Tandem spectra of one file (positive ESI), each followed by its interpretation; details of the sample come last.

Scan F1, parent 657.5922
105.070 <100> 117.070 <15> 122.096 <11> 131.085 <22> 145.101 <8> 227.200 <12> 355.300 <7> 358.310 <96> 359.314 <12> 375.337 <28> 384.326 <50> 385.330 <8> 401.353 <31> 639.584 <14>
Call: Tentative composition C42H77N2O3+. Elutes at 3.5 min.
Peak formulas, by exact mass: 639.584 = C42H75N2O2+ (H2O lost) | 401.353 = C26H45N2O+ | 384.326 = C26H42NO+ | 375.337 = C24H43N2O+ | 358.310 = C24H40NO+ | 355.300 = C25H39O+ | 227.200 = C14H27O2+ | 145.101 = C11H13+ | 131.085 = C10H11+ | 122.096 = C8H12N+ | 117.070 = C9H9+ | 105.070 = C8H9+

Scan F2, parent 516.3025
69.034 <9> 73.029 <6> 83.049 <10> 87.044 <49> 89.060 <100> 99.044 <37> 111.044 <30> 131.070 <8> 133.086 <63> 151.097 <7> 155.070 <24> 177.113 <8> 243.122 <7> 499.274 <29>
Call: Tentative composition C22H46NO12+. Elutes at 3.0 min.
Peak formulas, by exact mass: 499.274 = C22H43O12+ (NH3 lost) | 243.122 = C12H19O5+ | 177.113 = C8H17O4+ | 155.070 = C8H11O3+ | 151.097 = C6H15O4+ | 133.086 = C6H13O3+ | 131.070 = C6H11O3+ | 111.044 = C6H7O2+ | 99.044 = C5H7O2+ | 89.060 = C4H9O2+ | 87.044 = C4H7O2+ | 83.049 = C5H7O+ | 73.029 = C3H5O2+ | 69.034 = C4H5O+
Ranked candidates for C22H42O12 [M+NH4]+: 14% OCCOCCOCCOCCOC1COC2C(OCCOCCOCCOCCO)COC12 | 6% O=C(CCCCC(=O)OCCOCCOCCOCCO)OCCOCCOCCOCCO | 3% OCCOCCOCCOCCOCCOC1COC2C(OCCOCCOCCO)COC12 (in silico) | 77% something else

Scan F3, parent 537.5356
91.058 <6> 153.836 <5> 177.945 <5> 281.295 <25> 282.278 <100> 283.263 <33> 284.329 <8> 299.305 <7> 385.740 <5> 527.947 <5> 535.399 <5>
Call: Ion C34H69N2O2+, likely [M+H]+ of C34H68N2O2; structure open. Class: Fatty Acyls. Elutes at 3.7 min.
Peak formulas, by exact mass: 299.305 = C18H39N2O+ | 283.263 = C18H35O2+ | 282.278 = C18H36NO+ | 281.295 = C18H37N2+
Ranked candidates for C34H68N2O2 [M+H]+: 47% N-[2-(hexadecanoylamino)ethyl]hexadecanamide, CCCCCCCCCCCCCCCC(=O)NCCNC(=O)CCCCCCCCCCCCCCC | 4% N-(2-aminoethyl)-N-hexadecanoylhexadecanamide, CCCCCCCCCCCCCCCC(=O)N(CCN)C(=O)CCCCCCCCCCCCCCC | 3% 2-hexyl-N-[2-(2-hexyldecanoylamino)ethyl]decanamide, CCCCCCCCC(CCCCCC)C(=O)NCCNC(=O)C(CCCCCC)CCCCCCCC | 46% something else

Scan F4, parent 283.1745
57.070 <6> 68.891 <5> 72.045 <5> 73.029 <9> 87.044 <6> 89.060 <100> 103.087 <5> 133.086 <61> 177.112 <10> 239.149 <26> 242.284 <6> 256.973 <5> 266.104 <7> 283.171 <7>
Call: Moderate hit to Hexaethylene glycol, OCCOCCOCCOCCOCCOCCO; C12H26O7 as [M+H]+. The formula is firmer than the structure. Class: Organooxygen compounds. Elutes at 4.1 min.
Peak formulas, by exact mass: 239.149 = C10H23O6+ (C2H4O lost) | 177.112 = C8H17O4+ | 133.086 = C6H13O3+ | 89.060 = C4H9O2+ | 87.044 = C4H7O2+

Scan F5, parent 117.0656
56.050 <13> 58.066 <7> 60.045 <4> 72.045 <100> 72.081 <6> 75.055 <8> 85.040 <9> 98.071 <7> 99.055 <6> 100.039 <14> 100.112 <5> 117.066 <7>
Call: Ion C4H9N2O2+, likely [M+H]+ of C4H8N2O2; structure open. Elutes at 3.8 min.
Peak formulas, by exact mass: 117.066 = C4H9N2O2+ (precursor) | 100.039 = C4H6NO2+ (NH3 lost) | 99.055 = C4H7N2O+ (H2O lost) | 85.040 = C3H5N2O+ (CH4O lost) | 75.055 = C2H7N2O+ (C2H2O lost) | 72.045 = C3H6NO+ (CH3NO lost) | 60.045 = C2H6NO+ (C2H3NO lost) | 58.066 = C3H8N+ (CHNO2 lost) | 56.050 = C3H6N+ (CH3NO2 lost)

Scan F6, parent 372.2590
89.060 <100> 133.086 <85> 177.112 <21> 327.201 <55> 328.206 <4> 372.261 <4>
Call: Ion C16H38NO8+, likely [M+NH4]+ of C16H34O8; structure open. Class: Organooxygen compounds. Elutes at 10.0 min.
Peak formulas, by exact mass: 372.261 = C16H38NO8+ (precursor) | 327.201 = C14H31O8+ (C2H7N lost) | 177.112 = C8H17O4+ | 133.086 = C6H13O3+ | 89.060 = C4H9O2+
Ranked candidates for C16H34O8 [M+NH4]+: 20% CCOCCOCCOCCOCCOCCOCCOCCO | 80% something else

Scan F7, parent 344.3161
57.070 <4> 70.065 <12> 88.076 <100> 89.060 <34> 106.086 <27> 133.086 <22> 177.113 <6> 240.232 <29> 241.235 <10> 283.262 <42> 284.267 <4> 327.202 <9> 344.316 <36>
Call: Ion C20H42NO3+, likely [M+H]+ of C20H41NO3; structure open. Class: Fatty Acyls. Elutes at 2.3 min.
Peak formulas, by exact mass: 344.316 = C20H42NO3+ (precursor) | 283.262 = C18H35O2+ (C2H7NO lost) | 240.232 = C15H30NO+ | 106.086 = C4H12NO2+ | 88.076 = C4H10NO+ | 70.065 = C4H8N+ | 57.070 = C4H9+
Ranked candidates for C20H41NO3 [M+H]+: 11% N,N-bis(2-hydroxyethyl)hexadecanamide, CCCCCCCCCCCCCCCC(=O)N(CCO)CCO | 4% 2-(2-hydroxyethylamino)ethyl hexadecanoate, CCCCCCCCCCCCCCCC(=O)OCCNCCO (in silico) | 85% something else

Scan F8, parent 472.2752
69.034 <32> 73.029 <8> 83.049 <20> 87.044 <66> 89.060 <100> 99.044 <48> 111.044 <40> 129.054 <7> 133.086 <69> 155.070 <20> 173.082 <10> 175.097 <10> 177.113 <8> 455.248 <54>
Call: Ion C20H42NO11+, likely [M+NH4]+ of C20H38O11; structure open. Elutes at 3.0 min.
Peak formulas, by exact mass: 455.248 = C20H39O11+ (NH3 lost) | 177.113 = C8H17O4+ | 175.097 = C8H15O4+ | 173.082 = C8H13O4+ | 155.070 = C8H11O3+ | 133.086 = C6H13O3+ | 129.054 = C6H9O3+ | 111.044 = C6H7O2+ | 99.044 = C5H7O2+ | 89.060 = C4H9O2+ | 87.044 = C4H7O2+ | 83.049 = C5H7O+ | 73.029 = C3H5O2+ | 69.034 = C4H5O+
Ranked candidates for C20H38O11 [M+NH4]+: 12% OCCOCCOCCOCCOC1COC2C(OCCOCCOCCO)COC12 (in silico) | 3% OCCOCCOCCOCCOC=COC=COCCOCCOCCOCCO (in silico) | 85% something else

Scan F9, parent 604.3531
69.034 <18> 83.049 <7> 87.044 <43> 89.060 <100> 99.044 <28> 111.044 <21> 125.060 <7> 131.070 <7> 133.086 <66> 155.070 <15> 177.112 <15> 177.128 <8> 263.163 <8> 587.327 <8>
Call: Ion C26H54NO14+, likely [M+NH4]+ of C26H50O14; structure open. Elutes at 10.1 min.
Peak formulas, by exact mass: 587.327 = C26H51O14+ (NH3 lost) | 263.163 = C16H23O3+ | 177.128 = C12H17O+ | 177.112 = C8H17O4+ | 155.070 = C8H11O3+ | 133.086 = C6H13O3+ | 131.070 = C6H11O3+ | 125.060 = C7H9O2+ | 111.044 = C6H7O2+ | 99.044 = C5H7O2+ | 89.060 = C4H9O2+ | 87.044 = C4H7O2+ | 83.049 = C5H7O+ | 69.034 = C4H5O+

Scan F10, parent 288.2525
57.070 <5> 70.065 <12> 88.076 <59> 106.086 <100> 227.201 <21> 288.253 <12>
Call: C16H33NO3, seen as [M+H]+. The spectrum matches Lauryl diethanolamide, CCCCCCCCCCCC(=O)N(CCO)CCO (MSI level 2). Chain, branch and double-bond positions are not determined. (Lipids and lipid-like molecules > Fatty Acyls). Elutes at 2.5 min.
Peak formulas, by exact mass: 288.253 = C16H34NO3+ (precursor) | 227.201 = C14H27O2+ (C2H7NO lost) | 106.086 = C4H12NO2+ | 88.076 = C4H10NO+ | 70.065 = C4H8N+ | 57.070 = C4H9+

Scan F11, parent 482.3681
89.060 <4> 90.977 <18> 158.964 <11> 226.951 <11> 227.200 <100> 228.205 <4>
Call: Ion C24H52NO8+, likely [M+NH4]+ of C24H48O8; structure open. Class: Fatty Acyls. Elutes at 4.6 min.
Peak formulas, by exact mass: 227.200 = C14H27O2+ | 89.060 = C4H9O2+
Ranked candidates for C24H48O8 [M+NH4]+: 48% CCCCCCCCCCCC(=O)OCCOCCOCCOCCOCCOCCO | 52% something else

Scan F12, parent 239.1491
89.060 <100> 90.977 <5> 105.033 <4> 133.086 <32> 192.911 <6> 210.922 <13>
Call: Ion C10H23O6+, likely [M+H]+ of C10H22O6; structure open. Class: Organooxygen compounds. Elutes at 2.2 min.
Peak formulas, by exact mass: 133.086 = C6H13O3+ | 105.033 = C7H5O+ | 89.060 = C4H9O2+
Ranked candidates for C10H22O6 [M+H]+: 30% pentaethylene glycol, OCCOCCOCCOCCOCCO | 70% something else

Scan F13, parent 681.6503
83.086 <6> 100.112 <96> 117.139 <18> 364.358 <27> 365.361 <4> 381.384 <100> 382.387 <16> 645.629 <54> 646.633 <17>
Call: Ion C42H85N2O4+, likely [M+H]+ of C42H84N2O4; structure open. Class: Fatty Acyls. Elutes at 3.2 min.
Peak formulas, by exact mass: 645.629 = C42H81N2O2+ (2 H2O lost) | 381.384 = C24H49N2O+ | 364.358 = C24H46NO+ | 117.139 = C6H17N2+ | 100.112 = C6H14N+ | 83.086 = C6H11+
Ranked candidates for C42H84N2O4 [M+H]+: 30% CCCCCCC(O)CCCCCCCCCCC(=O)NCCCCCCNC(=O)CCCCCCCCCCC(O)CCCCCC | 70% something else

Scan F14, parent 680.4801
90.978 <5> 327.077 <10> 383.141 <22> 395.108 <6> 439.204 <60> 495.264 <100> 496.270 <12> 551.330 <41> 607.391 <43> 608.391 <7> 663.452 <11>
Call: [M+NH4]+ of C42H63O4P: Tris(2,4-di-tert-butylphenyl)phosphate, CC(C)(C)c1ccc(OP(=O)(Oc2ccc(C(C)(C)C)cc2C(C)(C)C)Oc2ccc(C(C)(C)C)cc2C(C)(C)C)c(C(C)(C)C)c1, or an isomer much like it. Class: Organic phosphoric acids and derivatives. Elutes at 4.2 min.
Peak formulas, by exact mass: 663.452 = C42H64O4P+ (NH3 lost) | 607.391 = C38H56O4P+ (C4H11N lost) | 551.330 = C34H48O4P+ | 495.264 = C30H40O4P+ | 439.204 = C26H32O4P+ | 383.141 = C22H24O4P+ | 327.077 = C18H16O4P+
Ranked candidates for C42H63O4P [M+NH4]+: 48% Tris(2,4-di-tert-butylphenyl)phosphate, CC(C)(C)c1ccc(OP(=O)(Oc2ccc(C(C)(C)C)cc2C(C)(C)C)Oc2ccc(C(C)(C)C)cc2C(C)(C)C)c(C(C)(C)C)c1 | 52% something else

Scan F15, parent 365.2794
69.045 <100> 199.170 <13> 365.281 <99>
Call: Ion C21H37N2O3+, likely [M+H]+ of C21H36N2O3; structure open. Elutes at 3.0 min.
Peak formulas, by exact mass: 365.281 = C21H37N2O3+ (precursor) | 199.170 = C12H23O2+ | 69.045 = C3H5N2+

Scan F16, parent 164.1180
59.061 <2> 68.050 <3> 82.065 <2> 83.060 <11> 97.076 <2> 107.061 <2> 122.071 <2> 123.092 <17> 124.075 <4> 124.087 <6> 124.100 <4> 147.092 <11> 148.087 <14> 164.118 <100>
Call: Ion formula C9H14N3+; adduct and structure open. Elutes at 5.7 min.
Peak formulas, by exact mass: 164.118 = C9H14N3+ (precursor) | 148.087 = C8H10N3+ (CH4 lost) | 147.092 = C9H11N2+ (NH3 lost) | 124.087 = C6H10N3+ (C3H4 lost) | 123.092 = C7H11N2+ (C2H3N lost) | 122.071 = C6H8N3+ (C3H6 lost) | 107.061 = C6H7N2+ (C3H7N lost) | 97.076 = C5H9N2+ (C4H5N lost) | 83.060 = C4H7N2+ (C5H7N lost) | 82.065 = C5H8N+ (C4H6N2 lost) | 68.050 = C4H6N+ (C5H8N2 lost) | 59.061 = C2H7N2+

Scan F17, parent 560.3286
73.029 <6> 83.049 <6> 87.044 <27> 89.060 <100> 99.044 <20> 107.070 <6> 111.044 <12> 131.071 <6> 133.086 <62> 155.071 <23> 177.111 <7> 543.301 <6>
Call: Ion C24H50NO13+, likely [M+NH4]+ of C24H46O13; structure open. Elutes at 3.0 min.
Peak formulas, by exact mass: 543.301 = C24H47O13+ (NH3 lost) | 177.111 = C8H17O4+ | 155.071 = C8H11O3+ | 133.086 = C6H13O3+ | 131.071 = C6H11O3+ | 111.044 = C6H7O2+ | 107.070 = C4H11O3+ | 99.044 = C5H7O2+ | 89.060 = C4H9O2+ | 87.044 = C4H7O2+ | 83.049 = C5H7O+ | 73.029 = C3H5O2+

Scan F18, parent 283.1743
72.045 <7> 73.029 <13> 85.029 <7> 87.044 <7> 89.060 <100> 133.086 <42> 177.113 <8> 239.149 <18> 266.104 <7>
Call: C12H26O7, [M+H]+: Hexaethylene glycol or an isomer (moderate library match). OCCOCCOCCOCCOCCOCCO. Class: Organic oxygen compounds > Organooxygen compounds. Elutes at 2.9 min.
Peak formulas, by exact mass: 239.149 = C10H23O6+ (C2H4O lost) | 177.113 = C8H17O4+ | 133.086 = C6H13O3+ | 89.060 = C4H9O2+ | 87.044 = C4H7O2+

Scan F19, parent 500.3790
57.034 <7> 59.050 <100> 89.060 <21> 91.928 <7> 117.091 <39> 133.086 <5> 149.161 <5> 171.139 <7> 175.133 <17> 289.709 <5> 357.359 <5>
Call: [M+NH4]+ of C24H50O9: PPG (8), CC(O)COC(C)COC(C)COC(C)COC(C)COC(C)COC(C)COC(C)CO, or an isomer much like it. Class: Organooxygen compounds. Elutes at 2.4 min.
Peak formulas, by exact mass: 175.133 = C9H19O3+ | 171.139 = C10H19O2+ | 133.086 = C6H13O3+ | 117.091 = C6H13O2+ | 89.060 = C4H9O2+ | 59.050 = C3H7O+ | 57.034 = C3H5O+
Ranked candidates for C24H50O9 [M+NH4]+: 38% PPG (8), CC(O)COC(C)COC(C)COC(C)COC(C)COC(C)COC(C)COC(C)CO | 6% CC(O)COC(C)COC(C)COC(C)COCC(C)OCC(C)OCC(C)OCC(C)O | 56% something else

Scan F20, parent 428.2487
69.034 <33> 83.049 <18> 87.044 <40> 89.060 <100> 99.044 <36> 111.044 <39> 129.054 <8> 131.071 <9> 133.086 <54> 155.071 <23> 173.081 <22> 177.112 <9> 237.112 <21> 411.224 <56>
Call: Ion C18H38NO10+, likely [M+NH4]+ of C18H34O10; structure open. Elutes at 2.9 min.
Peak formulas, by exact mass: 411.224 = C18H35O10+ (NH3 lost) | 177.112 = C8H17O4+ | 173.081 = C8H13O4+ | 155.071 = C8H11O3+ | 133.086 = C6H13O3+ | 131.071 = C6H11O3+ | 129.054 = C6H9O3+ | 111.044 = C6H7O2+ | 99.044 = C5H7O2+ | 89.060 = C4H9O2+ | 87.044 = C4H7O2+ | 83.049 = C5H7O+ | 69.034 = C4H5O+

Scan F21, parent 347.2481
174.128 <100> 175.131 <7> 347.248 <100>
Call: Ion formula C24H31N2+; adduct and structure open. Elutes at 2.8 min.
Peak formulas, by exact mass: 347.248 = C24H31N2+ (precursor) | 174.128 = C12H16N+

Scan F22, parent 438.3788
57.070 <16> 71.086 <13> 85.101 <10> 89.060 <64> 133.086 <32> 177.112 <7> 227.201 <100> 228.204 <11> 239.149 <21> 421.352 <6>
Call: Ion C23H52NO6+, likely [M+NH4]+ of C23H48O6; structure open. Class: Organooxygen compounds. Elutes at 2.8 min.
Peak formulas, by exact mass: 421.352 = C23H49O6+ (NH3 lost) | 239.149 = C10H23O6+ | 227.201 = C14H27O2+ | 85.101 = C6H13+ | 71.086 = C5H11+ | 57.070 = C4H9+
Ranked candidates for C23H48O6 [M+NH4]+: 30% 2-[2-[2-[2-(2-tridecoxyethoxy)ethoxy]ethoxy]ethoxy]ethanol, CCCCCCCCCCCCCOCCOCCOCCOCCOCCO | 70% something else

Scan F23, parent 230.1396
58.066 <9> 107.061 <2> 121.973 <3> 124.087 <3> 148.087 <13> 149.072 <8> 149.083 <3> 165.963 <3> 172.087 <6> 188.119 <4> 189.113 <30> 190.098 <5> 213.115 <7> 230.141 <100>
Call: Ion formula C12H16N5+; adduct and structure open. Class: Diazines. Elutes at 5.7 min.
Peak formulas, by exact mass: 230.141 = C12H16N5+ (precursor) | 213.115 = C12H13N4+ (NH3 lost) | 189.113 = C10H13N4+ (C2H3N lost) | 188.119 = C11H14N3+ (CH2N2 lost) | 172.087 = C10H10N3+ (C2H6N2 lost) | 149.083 = C7H9N4+ (C5H7N lost) | 148.087 = C8H10N3+ (C4H6N2 lost) | 124.087 = C6H10N3+ | 107.061 = C6H7N2+ | 58.066 = C3H8N+

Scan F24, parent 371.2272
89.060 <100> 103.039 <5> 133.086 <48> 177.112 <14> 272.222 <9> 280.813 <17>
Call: [M+H]+ of C16H34O9: Octaethylene glycol, OCCOCCOCCOCCOCCOCCOCCOCCO, or an isomer much like it. Class: Organooxygen compounds. Elutes at 10.0 min.
Peak formulas, by exact mass: 177.112 = C8H17O4+ | 133.086 = C6H13O3+ | 103.039 = C4H7O3+ | 89.060 = C4H9O2+
Ranked candidates for C16H34O9 [M+H]+: 45% Octaethylene glycol, OCCOCCOCCOCCOCCOCCOCCOCCO | 55% something else

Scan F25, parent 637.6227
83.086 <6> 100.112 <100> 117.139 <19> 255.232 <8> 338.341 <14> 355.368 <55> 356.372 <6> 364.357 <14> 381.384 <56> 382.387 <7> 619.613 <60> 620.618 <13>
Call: Ion C40H81N2O3+, likely [M+H]+ of C40H80N2O3; structure open. Class: Fatty Acyls. Elutes at 3.7 min.
Peak formulas, by exact mass: 619.613 = C40H79N2O2+ (H2O lost) | 381.384 = C24H49N2O+ | 364.357 = C24H46NO+ | 355.368 = C22H47N2O+ | 338.341 = C22H44NO+ | 255.232 = C16H31O2+ | 117.139 = C6H17N2+ | 100.112 = C6H14N+ | 83.086 = C6H11+

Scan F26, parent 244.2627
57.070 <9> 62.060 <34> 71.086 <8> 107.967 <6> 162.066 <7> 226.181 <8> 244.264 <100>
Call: Ion C15H34NO+, likely [M+H]+ of C15H33NO; structure open. Elutes at 3.9 min.
Peak formulas, by exact mass: 244.264 = C15H34NO+ (precursor) | 71.086 = C5H11+ | 62.060 = C2H8NO+ | 57.070 = C4H9+
Ranked candidates for C15H33NO [M+H]+: 50% 2-(tridecan-2-ylamino)ethanol, CCCCCCCCCCCC(C)NCCO | 5% 2-tridecoxyethanamine, CCCCCCCCCCCCCOCCN | 45% something else

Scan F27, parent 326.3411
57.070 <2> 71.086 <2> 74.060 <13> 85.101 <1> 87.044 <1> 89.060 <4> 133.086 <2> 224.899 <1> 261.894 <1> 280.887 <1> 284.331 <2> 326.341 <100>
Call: Ion C21H44NO+, likely [M+H]+ of C21H43NO; structure open. Elutes at 3.3 min.
Peak formulas, by exact mass: 326.341 = C21H44NO+ (precursor) | 284.331 = C19H42N+ (C2H2O lost) | 85.101 = C6H13+ | 74.060 = C3H8NO+ | 71.086 = C5H11+ | 57.070 = C4H9+
Ranked candidates for C21H43NO [M+H]+: 48% N-methyl-N-octadecylacetamide, CCCCCCCCCCCCCCCCCCN(C)C(C)=O | 52% something else

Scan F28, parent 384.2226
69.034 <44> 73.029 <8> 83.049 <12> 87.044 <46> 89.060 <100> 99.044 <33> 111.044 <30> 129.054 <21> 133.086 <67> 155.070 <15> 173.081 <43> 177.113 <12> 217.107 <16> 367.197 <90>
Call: Ion C16H34NO9+, likely [M+NH4]+ of C16H30O9; structure open. Elutes at 10.0 min.
Peak formulas, by exact mass: 367.197 = C16H31O9+ (NH3 lost) | 177.113 = C8H17O4+ | 173.081 = C8H13O4+ | 155.070 = C8H11O3+ | 133.086 = C6H13O3+ | 129.054 = C6H9O3+ | 111.044 = C6H7O2+ | 99.044 = C5H7O2+ | 89.060 = C4H9O2+ | 87.044 = C4H7O2+ | 83.049 = C5H7O+ | 73.029 = C3H5O2+ | 69.034 = C4H5O+
Ranked candidates for C16H30O9 [M+NH4]+: 17% OCCOCCOCCOCCOCCOC1COC2C(O)COC12 (in silico) | 83% something else

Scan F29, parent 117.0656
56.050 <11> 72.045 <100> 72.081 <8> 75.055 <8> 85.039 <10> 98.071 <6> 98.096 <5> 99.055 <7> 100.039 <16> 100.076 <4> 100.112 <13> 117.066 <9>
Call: Ion C4H9N2O2+, likely [M+H]+ of C4H8N2O2; structure open. Elutes at 3.4 min.
Peak formulas, by exact mass: 117.066 = C4H9N2O2+ (precursor) | 100.039 = C4H6NO2+ (NH3 lost) | 99.055 = C4H7N2O+ (H2O lost) | 85.039 = C3H5N2O+ (CH4O lost) | 75.055 = C2H7N2O+ (C2H2O lost) | 72.045 = C3H6NO+ (CH3NO lost) | 56.050 = C3H6N+ (CH3NO2 lost)

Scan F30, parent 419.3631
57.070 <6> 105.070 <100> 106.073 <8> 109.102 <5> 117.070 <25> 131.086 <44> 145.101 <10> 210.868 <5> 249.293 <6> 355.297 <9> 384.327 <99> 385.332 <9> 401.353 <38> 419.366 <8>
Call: Ion C26H47N2O2+, likely [M+H]+ of C26H46N2O2; structure open. Elutes at 2.2 min.
Peak formulas, by exact mass: 419.366 = C26H47N2O2+ (precursor) | 401.353 = C26H45N2O+ (H2O lost) | 384.327 = C26H42NO+ (H2O + NH3 lost) | 145.101 = C11H13+ | 131.086 = C10H11+ | 117.070 = C9H9+ | 109.102 = C8H13+ | 105.070 = C8H9+ | 57.070 = C4H9+

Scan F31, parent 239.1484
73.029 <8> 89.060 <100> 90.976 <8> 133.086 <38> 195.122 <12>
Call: Ion formula C10H23O6+; adduct and structure open. Class: Organooxygen compounds. Possibly formed in the source. Elutes at 4.4 min.
Peak formulas, by exact mass: 195.122 = C8H19O5+ (C2H4O lost) | 133.086 = C6H13O3+ | 89.060 = C4H9O2+ | 73.029 = C3H5O2+

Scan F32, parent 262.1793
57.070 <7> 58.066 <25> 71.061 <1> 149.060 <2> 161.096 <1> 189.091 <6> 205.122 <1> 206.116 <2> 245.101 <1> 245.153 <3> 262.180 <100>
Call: Ion formula C16H24NO2+; adduct and structure open. Elutes at 5.7 min.
Peak formulas, by exact mass: 262.180 = C16H24NO2+ (precursor) | 245.153 = C16H21O2+ (NH3 lost) | 205.122 = C13H17O2+ (C3H7N lost) | 189.091 = C12H13O2+ (C4H11N lost) | 161.096 = C11H13O+ | 149.060 = C9H9O2+ | 58.066 = C3H8N+ | 57.070 = C4H9+

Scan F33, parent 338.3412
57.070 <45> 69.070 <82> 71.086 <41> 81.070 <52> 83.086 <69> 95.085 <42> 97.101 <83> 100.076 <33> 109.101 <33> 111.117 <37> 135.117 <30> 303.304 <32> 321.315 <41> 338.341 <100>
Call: FA 22:1 amide, C22H43NO, [M+H]+ (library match). Compound class: fatty acid amide. Elutes at 3.1 min.
Peak formulas, by exact mass: 338.341 = C22H44NO+ (precursor) | 321.315 = C22H41O+ (NH3 lost) | 303.304 = C22H39+ (H2O + NH3 lost) | 135.117 = C10H15+ | 111.117 = C8H15+ | 109.101 = C8H13+ | 100.076 = C5H10NO+ | 97.101 = C7H13+ | 95.085 = C7H11+ | 83.086 = C6H11+ | 81.070 = C6H9+ | 71.086 = C5H11+ | 69.070 = C5H9+ | 57.070 = C4H9+

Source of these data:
Instrument: Q Exactive
Sample metadata: run type: blank; method: Luna 1.6 um C18 PS
Project: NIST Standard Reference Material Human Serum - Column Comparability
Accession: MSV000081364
